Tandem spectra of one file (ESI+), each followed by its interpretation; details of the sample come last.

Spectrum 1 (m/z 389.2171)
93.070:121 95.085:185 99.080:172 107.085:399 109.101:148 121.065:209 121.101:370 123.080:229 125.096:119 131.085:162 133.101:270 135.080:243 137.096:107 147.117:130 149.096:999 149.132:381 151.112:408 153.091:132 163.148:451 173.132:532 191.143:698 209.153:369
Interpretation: Ion C19H33O8+, likely [M+H]+ of C19H32O8; structure open. Class: Fatty Acyls. Retention time: 8.6 min.
Fragment ions: 209.153 C13H21O2+; 191.143 C13H19O+; 173.132 C13H17+; 163.148 C12H19+; 153.091 C9H13O2+; 151.112 C10H15O+; 149.132 C11H17+; 149.096 C10H13O+; 147.117 C11H15+; 137.096 C9H13O+; 135.080 C9H11O+; 133.101 C10H13+; 131.085 C10H11+; 125.096 C8H13O+; 123.080 C8H11O+; 121.101 C9H13+; 121.065 C8H9O+; 109.101 C8H13+; 107.085 C8H11+; 99.080 C6H11O+; 95.085 C7H11+; 93.070 C7H9+

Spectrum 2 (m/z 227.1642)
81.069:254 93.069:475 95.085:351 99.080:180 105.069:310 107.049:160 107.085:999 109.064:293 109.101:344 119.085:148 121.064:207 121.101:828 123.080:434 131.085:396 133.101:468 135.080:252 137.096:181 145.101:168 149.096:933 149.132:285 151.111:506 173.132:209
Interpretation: Ion C13H23O3+, likely [M+H]+ of C13H22O3; structure open. Retention time: 8.6 min.
Fragment ions: 173.132 C13H17+ (3 H2O lost); 151.111 C10H15O+ (C3H8O2 lost); 149.132 C11H17+ (C2H6O3 lost); 149.096 C10H13O+ (C3H10O2 lost); 145.101 C11H13+ (C2H10O3 lost); 137.096 C9H13O+ (C4H10O2 lost); 133.101 C10H13+ (C3H10O3 lost); 131.085 C10H11+ (C3H12O3 lost); 123.080 C8H11O+; 121.101 C9H13+; 121.064 C8H9O+; 119.085 C9H11+; 109.101 C8H13+; 109.064 C7H9O+; 107.085 C8H11+; 107.049 C7H7O+; 105.069 C8H9+; 99.080 C6H11O+; 95.085 C7H11+; 93.069 C7H9+; 81.069 C6H9+

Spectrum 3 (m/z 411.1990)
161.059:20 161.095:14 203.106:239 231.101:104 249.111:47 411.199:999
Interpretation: Ion C19H32NaO8+, likely [M+Na]+ of C19H32O8; structure open. This ion alone may not settle the call. Retention time: 8.6 min.
Fragment ions: 411.199 C19H32NaO8+ (precursor); 203.106 C13H15O2+; 161.095 C11H13O+; 161.059 C10H9O2+

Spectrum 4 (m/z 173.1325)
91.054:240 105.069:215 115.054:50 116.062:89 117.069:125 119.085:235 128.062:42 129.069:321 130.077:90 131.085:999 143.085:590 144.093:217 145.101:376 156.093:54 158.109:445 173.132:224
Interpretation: Ion formula C13H17+; adduct and structure open. Retention time: 8.6 min.
Fragment ions: 173.132 C13H17+ (precursor); 158.109 C12H14+•; 145.101 C11H13+ (C2H4 lost); 144.093 C11H12+•; 143.085 C11H11+ (C2H6 lost); 131.085 C10H11+ (C3H6 lost); 129.069 C10H9+ (C3H8 lost); 119.085 C9H11+ (C4H6 lost); 117.069 C9H9+ (C4H8 lost); 115.054 C9H7+ (C4H10 lost); 105.069 C8H9+ (C5H8 lost); 91.054 C7H7+ (C6H10 lost)

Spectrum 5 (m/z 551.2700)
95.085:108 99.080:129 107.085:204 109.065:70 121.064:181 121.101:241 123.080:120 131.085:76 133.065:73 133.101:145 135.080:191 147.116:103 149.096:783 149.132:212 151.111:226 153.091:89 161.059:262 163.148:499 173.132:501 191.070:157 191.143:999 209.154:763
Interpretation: Ion formula C25H43O13+; adduct and structure open. Retention time: 8.5 min.
Fragment ions: 209.154 C13H21O2+; 191.143 C13H19O+; 191.070 C11H11O3+; 173.132 C13H17+; 163.148 C12H19+; 161.059 C10H9O2+; 153.091 C9H13O2+; 151.111 C10H15O+; 149.132 C11H17+; 149.096 C10H13O+; 147.116 C11H15+; 135.080 C9H11O+; 133.101 C10H13+; 133.065 C9H9O+; 131.085 C10H11+; 123.080 C8H11O+; 121.101 C9H13+; 121.064 C8H9O+; 109.065 C7H9O+; 107.085 C8H11+; 99.080 C6H11O+; 95.085 C7H11+

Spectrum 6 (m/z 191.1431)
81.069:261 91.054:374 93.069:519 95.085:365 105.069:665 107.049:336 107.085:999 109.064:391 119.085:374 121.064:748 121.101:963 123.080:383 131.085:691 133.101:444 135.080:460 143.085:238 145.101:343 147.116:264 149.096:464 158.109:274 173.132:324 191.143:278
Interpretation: Ion formula C13H19O+; adduct and structure open. Retention time: 8.6 min.
Fragment ions: 191.143 C13H19O+ (precursor); 173.132 C13H17+ (H2O lost); 158.109 C12H14+•; 149.096 C10H13O+ (C3H6 lost); 147.116 C11H15+ (C2H4O lost); 145.101 C11H13+ (C2H6O lost); 143.085 C11H11+ (C2H8O lost); 135.080 C9H11O+ (C4H8 lost); 133.101 C10H13+ (C3H6O lost); 131.085 C10H11+ (C3H8O lost); 123.080 C8H11O+ (C5H8 lost); 121.101 C9H13+ (C4H6O lost); 121.064 C8H9O+ (C5H10 lost); 119.085 C9H11+ (C4H8O lost); 109.064 C7H9O+ (C6H10 lost); 107.085 C8H11+ (C5H8O lost); 107.049 C7H7O+ (C6H12 lost); 105.069 C8H9+ (C5H10O lost); 95.085 C7H11+ (C6H8O lost); 93.069 C7H9+ (C6H10O lost); 91.054 C7H7+; 81.069 C6H9+

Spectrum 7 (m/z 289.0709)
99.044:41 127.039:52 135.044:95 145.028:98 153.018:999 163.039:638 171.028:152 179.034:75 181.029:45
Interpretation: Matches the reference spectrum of Eriodictyol. Formula C15H12O6, ion [M+H]+, structure O=C1CC(c2ccc(O)c(O)c2)Oc2cc(O)cc(O)c21. The spectrum does not separate it from O=C1c2cc(O)cc(O)c2OCC1c1ccc(O)c(O)c1. Class: Flavonoids. Retention time: 8.6 min.
Fragment ions: 179.034 C9H7O4+; 171.028 C7H7O5+; 163.039 C9H7O3+; 153.018 C7H5O4+; 145.028 C9H5O2+; 135.044 C8H7O2+

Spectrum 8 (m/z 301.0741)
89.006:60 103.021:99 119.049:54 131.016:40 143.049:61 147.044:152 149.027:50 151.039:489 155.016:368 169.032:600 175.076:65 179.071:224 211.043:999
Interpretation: Ion C13H17O6S+, likely [M+H]+ of C13H16O6S; structure open. Retention time: 8.5 min.
Structure candidates for C13H16O6S [M+H]+, most likely first: COc1cc(C(=O)CCSCC(O)C(=O)O)ccc1O (in silico), p=0.22; other, p=0.78
Fragment ions: 211.043 C10H11O3S+ (C3H6O3 lost); 179.071 C10H11O3+; 175.076 C11H11O2+; 169.032 C8H9O2S+; 155.016 C7H7O2S+; 151.039 C8H7O3+; 149.027 C5H9O3S+; 147.044 C9H7O2+; 143.049 C10H7O+; 131.016 C5H7O2S+; 119.049 C8H7O+; 103.021 C4H7OS+; 89.006 C3H5OS+

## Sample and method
Organism: Sorghum bicolor
MS platform: Orbitrap Fusion
Preparation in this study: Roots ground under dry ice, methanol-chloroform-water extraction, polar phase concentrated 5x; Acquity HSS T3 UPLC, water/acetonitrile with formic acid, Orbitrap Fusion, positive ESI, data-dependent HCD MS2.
Strain: accession PI29
Method: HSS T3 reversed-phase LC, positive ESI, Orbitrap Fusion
Material: root
Data set: Sorghum Root Metabolomics
Accession: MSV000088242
